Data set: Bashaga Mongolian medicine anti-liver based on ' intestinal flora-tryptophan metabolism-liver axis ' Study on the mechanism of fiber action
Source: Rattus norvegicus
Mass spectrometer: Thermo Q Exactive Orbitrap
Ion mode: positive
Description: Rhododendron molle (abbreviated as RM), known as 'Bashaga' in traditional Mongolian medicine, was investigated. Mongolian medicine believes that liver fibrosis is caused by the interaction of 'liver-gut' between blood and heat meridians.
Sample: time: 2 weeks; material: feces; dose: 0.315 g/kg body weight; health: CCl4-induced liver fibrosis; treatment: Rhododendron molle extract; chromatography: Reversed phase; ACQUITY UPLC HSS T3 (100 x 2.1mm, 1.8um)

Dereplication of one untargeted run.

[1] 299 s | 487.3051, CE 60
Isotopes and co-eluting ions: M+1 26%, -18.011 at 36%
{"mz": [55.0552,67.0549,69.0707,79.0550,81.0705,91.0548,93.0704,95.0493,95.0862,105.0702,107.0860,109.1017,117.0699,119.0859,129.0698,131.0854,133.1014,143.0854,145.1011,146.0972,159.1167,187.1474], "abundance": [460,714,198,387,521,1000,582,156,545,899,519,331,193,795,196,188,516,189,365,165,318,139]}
Precursor ion composition C29H43O6+; no structure assigned.
Peak formulas, by exact mass: 55.0552 = C4H7+; 67.0549 = C5H7+; 69.0707 = C5H9+; 79.0550 = C6H7+; 81.0705 = C6H9+; 91.0548 = C7H7+; 93.0704 = C7H9+; 95.0493 = C6H7O+; 95.0862 = C7H11+; 105.0702 = C8H9+; 107.0860 = C8H11+; 109.1017 = C8H13+; 117.0699 = C9H9+; 119.0859 = C9H11+; 129.0698 = C10H9+; 131.0854 = C10H11+; 133.1014 = C10H13+; 143.0854 = C11H11+; 145.1011 = C11H13+; 159.1167 = C12H15+

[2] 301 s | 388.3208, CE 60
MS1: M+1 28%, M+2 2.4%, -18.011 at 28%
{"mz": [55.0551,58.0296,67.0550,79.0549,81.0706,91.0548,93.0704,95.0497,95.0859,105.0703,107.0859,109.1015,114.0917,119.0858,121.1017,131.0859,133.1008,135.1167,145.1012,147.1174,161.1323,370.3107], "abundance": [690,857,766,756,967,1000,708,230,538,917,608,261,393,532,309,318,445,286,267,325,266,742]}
Level 3: related to the [M+H-H2O]+ ion of Methyl Deoxycholate, COC(=O)CCC(C)C1CCC2C3CCC4CC(O)CCC4(C)C3CC(O)C12C, with +HN -O (-0.9840 Da). Ion formula C25H42NO2+. The formula is firmer than the structure.
Peak formulas, by exact mass: 55.0551 = C4H7+; 67.0550 = C5H7+; 79.0549 = C6H7+; 81.0706 = C6H9+; 91.0548 = C7H7+; 93.0704 = C7H9+; 95.0859 = C7H11+; 105.0703 = C8H9+; 107.0859 = C8H11+; 109.1015 = C8H13+; 114.0917 = C6H12NO+; 119.0858 = C9H11+; 121.1017 = C9H13+; 131.0859 = C10H11+; 133.1008 = C10H13+; 135.1167 = C10H15+; 145.1012 = C11H13+; 147.1174 = C11H15+; 161.1323 = C12H17+

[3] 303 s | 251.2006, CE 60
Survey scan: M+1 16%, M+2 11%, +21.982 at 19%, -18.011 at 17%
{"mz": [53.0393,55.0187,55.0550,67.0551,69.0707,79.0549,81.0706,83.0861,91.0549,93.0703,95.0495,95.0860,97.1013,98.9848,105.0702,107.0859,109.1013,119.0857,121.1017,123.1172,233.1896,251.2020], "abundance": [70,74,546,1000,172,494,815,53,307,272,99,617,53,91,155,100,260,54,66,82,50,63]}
The ion is C16H27O2+. Confidence 1.00.
Peak formulas, by exact mass: 53.0393 = C4H5+; 55.0187 = C3H3O+; 55.0550 = C4H7+; 67.0551 = C5H7+; 69.0707 = C5H9+; 79.0549 = C6H7+; 81.0706 = C6H9+; 83.0861 = C6H11+; 91.0549 = C7H7+; 93.0703 = C7H9+; 95.0495 = C6H7O+; 95.0860 = C7H11+; 97.1013 = C7H13+; 105.0702 = C8H9+; 107.0859 = C8H11+; 109.1013 = C8H13+; 119.0857 = C9H11+; 121.1017 = C9H13+; 123.1172 = C9H15+; 251.2020 = C16H27O2+ precursor
